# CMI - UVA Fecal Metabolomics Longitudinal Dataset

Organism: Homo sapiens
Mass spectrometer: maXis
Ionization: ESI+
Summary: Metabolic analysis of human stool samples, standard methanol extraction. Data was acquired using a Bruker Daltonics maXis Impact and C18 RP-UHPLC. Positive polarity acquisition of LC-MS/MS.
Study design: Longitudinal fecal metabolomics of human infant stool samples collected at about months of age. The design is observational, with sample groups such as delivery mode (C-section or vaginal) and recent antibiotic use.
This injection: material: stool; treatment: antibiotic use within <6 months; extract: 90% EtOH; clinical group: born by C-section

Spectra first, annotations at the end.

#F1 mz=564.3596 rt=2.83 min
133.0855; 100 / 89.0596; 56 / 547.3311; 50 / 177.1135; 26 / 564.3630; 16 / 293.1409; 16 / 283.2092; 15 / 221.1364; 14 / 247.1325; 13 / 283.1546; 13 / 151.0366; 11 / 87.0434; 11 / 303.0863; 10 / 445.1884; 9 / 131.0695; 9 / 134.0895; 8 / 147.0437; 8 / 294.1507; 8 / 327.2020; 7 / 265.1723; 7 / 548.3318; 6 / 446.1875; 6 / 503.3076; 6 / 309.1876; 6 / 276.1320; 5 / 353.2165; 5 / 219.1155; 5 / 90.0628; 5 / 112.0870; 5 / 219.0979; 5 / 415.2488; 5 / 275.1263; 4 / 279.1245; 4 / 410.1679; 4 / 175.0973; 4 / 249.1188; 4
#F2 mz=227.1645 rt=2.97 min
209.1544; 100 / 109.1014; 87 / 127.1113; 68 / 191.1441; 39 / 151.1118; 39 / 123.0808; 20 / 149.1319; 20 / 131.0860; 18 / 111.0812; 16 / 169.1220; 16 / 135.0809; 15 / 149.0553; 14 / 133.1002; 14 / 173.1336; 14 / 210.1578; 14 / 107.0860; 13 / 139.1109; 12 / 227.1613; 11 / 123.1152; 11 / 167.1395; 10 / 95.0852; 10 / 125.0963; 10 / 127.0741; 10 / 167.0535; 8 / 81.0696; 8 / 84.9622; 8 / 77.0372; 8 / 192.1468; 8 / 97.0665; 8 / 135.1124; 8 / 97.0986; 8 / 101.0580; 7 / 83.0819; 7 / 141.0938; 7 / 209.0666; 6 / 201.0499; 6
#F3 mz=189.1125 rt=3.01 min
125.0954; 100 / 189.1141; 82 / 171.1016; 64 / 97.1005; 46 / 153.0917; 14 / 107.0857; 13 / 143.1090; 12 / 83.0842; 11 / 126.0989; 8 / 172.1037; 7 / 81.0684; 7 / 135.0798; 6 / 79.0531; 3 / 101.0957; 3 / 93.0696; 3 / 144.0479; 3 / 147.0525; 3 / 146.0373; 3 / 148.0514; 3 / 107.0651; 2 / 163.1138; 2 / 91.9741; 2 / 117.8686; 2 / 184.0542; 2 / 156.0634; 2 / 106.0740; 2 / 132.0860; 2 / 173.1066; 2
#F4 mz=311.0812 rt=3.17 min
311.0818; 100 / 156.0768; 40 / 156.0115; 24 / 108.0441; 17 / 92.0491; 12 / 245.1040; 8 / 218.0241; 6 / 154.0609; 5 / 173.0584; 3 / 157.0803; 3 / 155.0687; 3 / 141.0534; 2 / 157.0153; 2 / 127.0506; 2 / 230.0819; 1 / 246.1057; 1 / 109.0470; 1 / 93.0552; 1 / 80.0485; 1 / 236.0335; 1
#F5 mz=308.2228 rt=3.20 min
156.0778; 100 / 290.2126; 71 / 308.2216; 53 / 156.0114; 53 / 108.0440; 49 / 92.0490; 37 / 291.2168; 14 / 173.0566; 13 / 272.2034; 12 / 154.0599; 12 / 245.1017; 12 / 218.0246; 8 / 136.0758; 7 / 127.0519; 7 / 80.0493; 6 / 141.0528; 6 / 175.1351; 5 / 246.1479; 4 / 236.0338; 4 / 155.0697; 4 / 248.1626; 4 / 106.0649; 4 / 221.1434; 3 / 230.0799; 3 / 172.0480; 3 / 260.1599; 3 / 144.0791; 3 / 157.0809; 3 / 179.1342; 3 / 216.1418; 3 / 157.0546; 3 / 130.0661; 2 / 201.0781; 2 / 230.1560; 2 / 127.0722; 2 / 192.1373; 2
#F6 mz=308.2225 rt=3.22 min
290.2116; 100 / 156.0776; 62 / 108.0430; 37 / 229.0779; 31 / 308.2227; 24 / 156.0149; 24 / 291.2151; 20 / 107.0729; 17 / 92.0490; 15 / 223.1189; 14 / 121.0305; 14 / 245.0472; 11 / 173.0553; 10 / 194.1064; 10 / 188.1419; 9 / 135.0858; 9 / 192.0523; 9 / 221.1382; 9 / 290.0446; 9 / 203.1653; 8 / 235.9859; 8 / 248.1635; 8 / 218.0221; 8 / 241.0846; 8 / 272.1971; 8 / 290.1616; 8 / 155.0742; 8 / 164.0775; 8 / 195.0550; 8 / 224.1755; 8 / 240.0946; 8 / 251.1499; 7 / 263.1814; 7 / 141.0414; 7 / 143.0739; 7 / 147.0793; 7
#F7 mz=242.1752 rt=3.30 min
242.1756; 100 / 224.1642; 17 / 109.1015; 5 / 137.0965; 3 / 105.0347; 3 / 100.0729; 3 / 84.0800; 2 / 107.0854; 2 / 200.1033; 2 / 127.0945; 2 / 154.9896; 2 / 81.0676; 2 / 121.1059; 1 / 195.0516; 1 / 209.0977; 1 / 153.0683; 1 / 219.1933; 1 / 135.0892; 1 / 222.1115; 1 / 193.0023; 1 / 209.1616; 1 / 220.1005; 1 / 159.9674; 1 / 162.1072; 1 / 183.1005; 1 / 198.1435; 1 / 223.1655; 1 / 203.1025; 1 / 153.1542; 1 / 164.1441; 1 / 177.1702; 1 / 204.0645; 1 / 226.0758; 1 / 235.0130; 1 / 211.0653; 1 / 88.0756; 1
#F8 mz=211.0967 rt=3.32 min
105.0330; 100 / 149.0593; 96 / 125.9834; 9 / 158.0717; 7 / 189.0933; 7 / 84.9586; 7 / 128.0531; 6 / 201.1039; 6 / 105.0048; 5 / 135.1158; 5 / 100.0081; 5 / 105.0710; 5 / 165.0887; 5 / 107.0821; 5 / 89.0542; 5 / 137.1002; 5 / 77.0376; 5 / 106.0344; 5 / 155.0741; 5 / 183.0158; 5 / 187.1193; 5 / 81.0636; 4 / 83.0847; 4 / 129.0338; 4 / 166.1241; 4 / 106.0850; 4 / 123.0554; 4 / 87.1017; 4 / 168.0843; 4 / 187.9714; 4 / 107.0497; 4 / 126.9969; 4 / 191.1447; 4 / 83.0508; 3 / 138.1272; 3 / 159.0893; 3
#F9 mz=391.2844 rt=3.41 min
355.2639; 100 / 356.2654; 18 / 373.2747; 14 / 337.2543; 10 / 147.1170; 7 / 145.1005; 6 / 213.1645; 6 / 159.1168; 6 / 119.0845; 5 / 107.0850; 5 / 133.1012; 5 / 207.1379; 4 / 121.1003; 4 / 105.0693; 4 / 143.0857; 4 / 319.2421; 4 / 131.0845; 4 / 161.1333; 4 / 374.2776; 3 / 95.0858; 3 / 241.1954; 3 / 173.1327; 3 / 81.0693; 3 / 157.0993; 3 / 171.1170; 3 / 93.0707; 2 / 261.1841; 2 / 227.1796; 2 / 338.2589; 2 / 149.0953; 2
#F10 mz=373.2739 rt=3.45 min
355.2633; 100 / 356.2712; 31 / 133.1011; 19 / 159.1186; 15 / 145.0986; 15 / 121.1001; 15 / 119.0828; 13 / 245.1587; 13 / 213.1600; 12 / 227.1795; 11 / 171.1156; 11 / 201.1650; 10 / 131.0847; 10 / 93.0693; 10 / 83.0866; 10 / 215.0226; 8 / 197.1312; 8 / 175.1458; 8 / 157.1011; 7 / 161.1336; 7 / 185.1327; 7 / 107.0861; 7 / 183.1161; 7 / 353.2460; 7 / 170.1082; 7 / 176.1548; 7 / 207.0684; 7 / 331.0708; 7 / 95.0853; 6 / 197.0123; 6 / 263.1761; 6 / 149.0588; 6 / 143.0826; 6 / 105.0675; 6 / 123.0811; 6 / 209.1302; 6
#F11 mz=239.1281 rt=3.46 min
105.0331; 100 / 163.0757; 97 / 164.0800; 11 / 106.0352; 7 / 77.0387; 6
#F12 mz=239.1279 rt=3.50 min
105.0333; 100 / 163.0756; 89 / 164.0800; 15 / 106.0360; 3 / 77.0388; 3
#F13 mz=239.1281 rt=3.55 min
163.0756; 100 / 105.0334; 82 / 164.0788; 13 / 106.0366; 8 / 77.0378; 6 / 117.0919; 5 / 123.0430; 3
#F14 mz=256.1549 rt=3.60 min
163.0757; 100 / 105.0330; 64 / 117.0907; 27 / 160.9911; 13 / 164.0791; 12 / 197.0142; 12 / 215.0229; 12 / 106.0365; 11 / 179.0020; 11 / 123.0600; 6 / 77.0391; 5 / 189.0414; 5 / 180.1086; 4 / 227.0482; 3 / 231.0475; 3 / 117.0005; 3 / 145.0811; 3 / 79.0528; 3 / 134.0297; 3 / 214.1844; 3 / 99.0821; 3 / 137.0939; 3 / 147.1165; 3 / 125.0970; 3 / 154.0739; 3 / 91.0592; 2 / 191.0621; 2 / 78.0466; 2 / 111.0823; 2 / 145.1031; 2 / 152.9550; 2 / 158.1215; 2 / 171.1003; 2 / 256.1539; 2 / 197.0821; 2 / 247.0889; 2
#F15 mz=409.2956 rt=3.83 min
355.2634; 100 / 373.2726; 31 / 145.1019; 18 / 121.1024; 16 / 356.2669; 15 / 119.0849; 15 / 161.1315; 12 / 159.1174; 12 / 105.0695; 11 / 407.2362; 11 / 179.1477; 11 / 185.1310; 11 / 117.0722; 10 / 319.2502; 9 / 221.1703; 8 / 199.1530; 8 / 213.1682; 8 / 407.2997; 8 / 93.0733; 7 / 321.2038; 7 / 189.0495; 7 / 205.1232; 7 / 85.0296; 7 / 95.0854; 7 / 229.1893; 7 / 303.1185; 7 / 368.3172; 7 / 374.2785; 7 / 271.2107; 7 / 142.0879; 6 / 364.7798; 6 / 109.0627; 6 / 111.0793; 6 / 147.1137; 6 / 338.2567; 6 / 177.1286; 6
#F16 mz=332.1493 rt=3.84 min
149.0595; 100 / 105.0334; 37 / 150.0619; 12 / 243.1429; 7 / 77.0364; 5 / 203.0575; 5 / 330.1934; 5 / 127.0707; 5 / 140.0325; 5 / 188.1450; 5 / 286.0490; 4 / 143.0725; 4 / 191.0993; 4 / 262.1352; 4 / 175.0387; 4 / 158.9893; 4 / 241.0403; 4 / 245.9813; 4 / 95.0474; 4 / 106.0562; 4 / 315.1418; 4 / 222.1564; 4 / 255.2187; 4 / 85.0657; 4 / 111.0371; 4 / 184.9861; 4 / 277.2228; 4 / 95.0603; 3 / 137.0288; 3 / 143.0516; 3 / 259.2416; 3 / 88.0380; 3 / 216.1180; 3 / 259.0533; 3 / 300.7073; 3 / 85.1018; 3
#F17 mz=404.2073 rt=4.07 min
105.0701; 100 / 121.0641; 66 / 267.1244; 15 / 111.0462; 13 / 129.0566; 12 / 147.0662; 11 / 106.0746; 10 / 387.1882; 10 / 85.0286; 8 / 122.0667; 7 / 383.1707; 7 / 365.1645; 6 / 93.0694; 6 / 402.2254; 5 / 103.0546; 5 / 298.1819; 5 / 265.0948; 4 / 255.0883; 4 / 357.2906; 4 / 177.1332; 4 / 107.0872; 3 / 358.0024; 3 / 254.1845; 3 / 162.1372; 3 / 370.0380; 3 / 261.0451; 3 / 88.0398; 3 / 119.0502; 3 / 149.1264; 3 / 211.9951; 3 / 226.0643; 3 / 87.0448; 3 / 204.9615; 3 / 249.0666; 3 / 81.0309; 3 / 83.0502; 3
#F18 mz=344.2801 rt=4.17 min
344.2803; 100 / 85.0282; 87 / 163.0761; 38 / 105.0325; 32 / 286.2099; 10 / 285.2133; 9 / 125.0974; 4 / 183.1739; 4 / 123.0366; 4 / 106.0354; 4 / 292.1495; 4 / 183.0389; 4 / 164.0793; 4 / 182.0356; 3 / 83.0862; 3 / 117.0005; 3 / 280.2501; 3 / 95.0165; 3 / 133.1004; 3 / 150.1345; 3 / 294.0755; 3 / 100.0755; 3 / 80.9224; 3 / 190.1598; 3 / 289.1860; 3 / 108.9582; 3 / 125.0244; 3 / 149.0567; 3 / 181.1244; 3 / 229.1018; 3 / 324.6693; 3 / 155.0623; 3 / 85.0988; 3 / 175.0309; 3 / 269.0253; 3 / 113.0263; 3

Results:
F1 (564.3596): [M+NH4]+ of C24H50O13. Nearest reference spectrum dodecaethylene glycol, C(COCCOCCOCCOCCOCCOCCOCCO)OCCOCCOCCOCCO; the fit is partial, so an isomer is as likely. Belongs to Organooxygen compounds.
Peak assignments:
87.0434 C4H7O2+
89.0596 C4H9O2+
131.0695 C6H11O3+
133.0855 C6H13O3+
175.0973 C8H15O4+
547.3311 C24H51O13+ loss of NH3
564.3630 C24H54NO13+ (precursor)
F2 (227.1645): Ion C13H23O3+, likely [M+H]+ of C13H22O3; structure open.
Peak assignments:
81.0696 C6H9+
95.0852 C7H11+
107.0860 C8H11+
109.1014 C8H13+
111.0812 C7H11O+
123.0808 C8H11O+
125.0963 C8H13O+
127.1113 C8H15O+
131.0860 C10H11+ loss of C3H12O3
139.1109 C9H15O+ loss of C4H8O2
149.1319 C11H17+ loss of C2H6O3
151.1118 C10H15O+ loss of C3H8O2
169.1220 C10H17O2+ loss of C3H6O
173.1336 C13H17+ loss of 3 H2O
191.1441 C13H19O+ loss of 2 H2O
209.1544 C13H21O2+ loss of H2O
F3 (189.1125): C9H16O4, seen as [M+H]+. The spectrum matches Azelaic acid, O=C(O)CCCCCCCC(=O)O (MSI level 2). In shorthand, FA 9:1;O2. Isomers are not excluded. Class: Lipids and lipid-like molecules > Fatty Acyls.
Peak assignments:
97.1005 C7H13+ loss of C2H4O4
107.0857 C8H11+ loss of CH6O4
125.0954 C8H13O+ loss of CH2O2 + H2O
135.0798 C9H11O+ loss of 3 H2O
153.0917 C9H13O2+ loss of 2 H2O
171.1016 C9H15O3+ loss of H2O
189.1141 C9H17O4+ (precursor)
F4 (311.0812): C12H14N4O4S, seen as [M+H]+. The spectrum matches Sulfadimethoxine, COc1cc(NS(=O)(=O)c2ccc(N)cc2)nc(OC)n1 (MSI level 2). Ambiguous: Sulfadoxine (COc1ncnc(NS(=O)(=O)c2ccc(N)cc2)c1OC) fits too. (Benzene and substituted derivatives).
Peak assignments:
92.0491 C6H6N+
108.0441 C6H6NO+
127.0506 C5H7N2O2+
154.0609 C6H8N3O2+
156.0115 C6H6NO2S+
156.0768 C6H10N3O2+
218.0241 C6H8N3O4S+ loss of C6H7N
245.1040 C12H13N4O2+ loss of H2O2S
311.0818 C12H15N4O4S+ (precursor)
F5 (308.2228): Ion C18H30NO3+, likely [M+H]+ of C18H29NO3; structure open.
Peak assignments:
80.0493 C5H6N+
92.0490 C6H6N+
108.0440 C6H6NO+
136.0758 C8H10NO+
155.0697 C8H11O3+
290.2126 C18H28NO2+ loss of H2O
308.2216 C18H30NO3+ (precursor)
F6 (308.2225): The ion is C18H30NO3+.
Peak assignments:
92.0490 C6H6N+
107.0729 C7H9N+•
203.1653 C11H23O3+
290.2116 C18H28NO2+ loss of H2O
308.2227 C18H30NO3+ (precursor)
F7 (242.1752): The ion is C13H24NO3+.
Peak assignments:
84.0800 C5H10N+
88.0756 C4H10NO+
107.0854 C8H11+
109.1015 C8H13+
137.0965 C9H13O+
164.1441 C11H18N+ loss of C2H6O3
224.1642 C13H22NO2+ loss of H2O
242.1756 C13H24NO3+ (precursor)
F8 (211.0967): Ion C11H15O4+, likely [M+H]+ of C11H14O4; structure open. Likely class: Benzene and substituted derivatives.
Candidates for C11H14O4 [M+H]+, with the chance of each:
38% 2-(2-Hydroxyethoxy)ethyl benzoate, O=C(OCCOCCO)c1ccccc1
30% 2-(methoxymethoxy)ethyl benzoate, COCOCCOC(=O)c1ccccc1
32% something else
Peak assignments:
83.0847 C6H11+
105.0330 C7H5O+
129.0338 C9H5O+ loss of C2H10O3
149.0593 C9H9O2+ loss of C2H6O2
F9 (391.2844): Neutral formula C24H40O5 ([M+H-H2O]+); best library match cholic acid, SMILES CC(CCC(=O)O)C1CCC2C3C(O)CC4CC(O)CCC4(C)C3CC(O)C12C. The isomer Muricholic acid (CC(CCC(=O)O)C1CCC2C3C(O)C(O)C4CC(O)CCC4(C)C3CCC12C) fits about as well. (Lipids and lipid-like molecules > Steroids and steroid derivatives).
Peak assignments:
105.0693 C8H9+
107.0850 C8H11+
121.1003 C9H13+
133.1012 C10H13+
145.1005 C11H13+
147.1170 C11H15+
149.0953 C10H13O+
159.1168 C12H15+
161.1333 C12H17+
171.1170 C13H15+
173.1327 C13H17+
207.1379 C13H19O2+
213.1645 C16H21+
227.1796 C17H23+
241.1954 C18H25+
261.1841 C17H25O2+
319.2421 C24H31+ loss of H8O4
355.2639 C24H35O2+ loss of 2 H2O
373.2747 C24H37O3+ loss of H2O
F10 (373.2739): The ion is C24H37O3+. Likely class: Steroids and steroid derivatives.
Peak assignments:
83.0866 C6H11+
93.0693 C7H9+
95.0853 C7H11+
107.0861 C8H11+
123.0811 C8H11O+
131.0847 C10H11+
133.1011 C10H13+
157.1011 C12H13+
161.1336 C12H17+
183.1161 C14H15+
185.1327 C14H17+
227.1795 C17H23+
355.2633 C24H35O2+ loss of H2O
356.2712 C24H36O2+•
F11 (239.1281): Ion C13H19O4+, likely [M+H]+ of C13H18O4; structure open. Likely class: Benzene and substituted derivatives.
Candidates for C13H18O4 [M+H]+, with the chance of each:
30% 1-(2-hydroxypropoxy)propan-2-yl benzoate, CC(O)COCC(C)OC(=O)c1ccccc1
12% 3-(3-hydroxypropoxy)propyl benzoate, O=C(OCCCOCCCO)c1ccccc1
6% 2-(2-hydroxypropoxy)propyl benzoate, CC(O)COC(C)COC(=O)c1ccccc1
6% 1-(1-hydroxypropan-2-yloxy)propan-2-yl benzoate, CC(CO)OCC(C)OC(=O)c1ccccc1
3% 2-(1-hydroxypropan-2-yloxy)propyl benzoate, CC(CO)OC(C)COC(=O)c1ccccc1
43% something else
Peak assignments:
77.0387 C6H5+
105.0331 C7H5O+
163.0757 C10H11O2+ loss of C3H8O2
F12 (239.1279): Ion C13H19O4+, likely [M+H]+ of C13H18O4; structure open. Likely class: Benzene and substituted derivatives.
Candidates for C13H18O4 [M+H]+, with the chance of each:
30% 1-(2-hydroxypropoxy)propan-2-yl benzoate, CC(O)COCC(C)OC(=O)c1ccccc1
12% 3-(3-hydroxypropoxy)propyl benzoate, O=C(OCCCOCCCO)c1ccccc1
6% 2-(2-hydroxypropoxy)propyl benzoate, CC(O)COC(C)COC(=O)c1ccccc1
6% 1-(1-hydroxypropan-2-yloxy)propan-2-yl benzoate, CC(CO)OCC(C)OC(=O)c1ccccc1
3% 2-(1-hydroxypropan-2-yloxy)propyl benzoate, CC(CO)OC(C)COC(=O)c1ccccc1
43% something else
Peak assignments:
105.0333 C7H5O+
163.0756 C10H11O2+ loss of C3H8O2
F13 (239.1281): Ion C13H19O4+, likely [M+H]+ of C13H18O4; structure open. Likely class: Benzene and substituted derivatives.
Peak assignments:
77.0378 C6H5+
105.0334 C7H5O+
117.0919 C6H13O2+
163.0756 C10H11O2+ loss of C3H8O2
F14 (256.1549): Ion C13H22NO4+, likely [M+NH4]+ of C13H18O4; structure open. Likely class: Benzene and substituted derivatives.
Candidates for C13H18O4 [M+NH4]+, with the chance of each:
28% 1-(2-hydroxypropoxy)propan-2-yl benzoate, CC(O)COCC(C)OC(=O)c1ccccc1
9% 1-(1-hydroxypropan-2-yloxy)propan-2-yl benzoate, CC(CO)OCC(C)OC(=O)c1ccccc1
7% 2-(2-hydroxypropoxy)propyl benzoate, CC(O)COC(C)COC(=O)c1ccccc1
3% 2-(1-hydroxypropan-2-yloxy)propyl benzoate, CC(CO)OC(C)COC(=O)c1ccccc1
53% something else
Peak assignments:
77.0391 C6H5+
105.0330 C7H5O+
117.0907 C6H13O2+
163.0757 C10H11O2+ loss of C3H11NO2
256.1539 C13H22NO4+ (precursor)
F15 (409.2956): The ion is C24H41O5+. Likely class: Steroids and steroid derivatives.
Candidates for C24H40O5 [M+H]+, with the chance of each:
7% Muricholic acid, CC(CCC(=O)O)C1CCC2C3C(O)C(O)C4CC(O)CCC4(C)C3CCC12C
5% 1,3,12-Trihydroxycholan-24-oic acid, CC(CCC(=O)O)C1CCC2C3CCC4CC(O)CC(O)C4(C)C3CC(O)C12C
4% cholic acid, CC(CCC(=O)O)C1CCC2C3C(O)CC4CC(O)CCC4(C)C3CC(O)C12C
84% something else
Peak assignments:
95.0854 C7H11+
105.0695 C8H9+
119.0849 C9H11+
145.1019 C11H13+
159.1174 C12H15+
205.1232 C13H17O2+
355.2634 C24H35O2+ loss of 3 H2O
373.2726 C24H37O3+ loss of 2 H2O
F16 (332.1493): The ion is C18H22NO5+.
Peak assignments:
105.0334 C7H5O+
149.0595 C9H9O2+
F17 (404.2073): Ion C22H30NO6+, likely [M+NH4]+ of C22H26O6; structure open.
Candidates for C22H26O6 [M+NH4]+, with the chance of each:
46% Cc1ccc(C2OC3COC(c4ccc(C)cc4)OC3C(C(O)CO)O2)cc1
8% Cc1ccc(C2OCC(C(O)C(O)C3COC(c4ccc(C)cc4)O3)O2)cc1
5% Cc1ccccc1C1OC2COC(c3ccccc3C)OC2C(C(O)CO)O1
5% Cc1ccc(C2OCC(C3OC(c4ccc(C)cc4)OC3C(O)CO)O2)cc1
36% something else
Peak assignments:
85.0286 C4H5O2+
93.0694 C7H9+
103.0546 C8H7+
105.0701 C8H9+
121.0641 C8H9O+
147.0662 C6H11O4+
F18 (344.2801): The ion is C19H38NO4+. Likely class: Fatty Acyls.
Peak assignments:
85.0282 C4H5O2+
163.0761 C10H11O2+
183.1739 C12H23O+
344.2803 C19H38NO4+ (precursor)
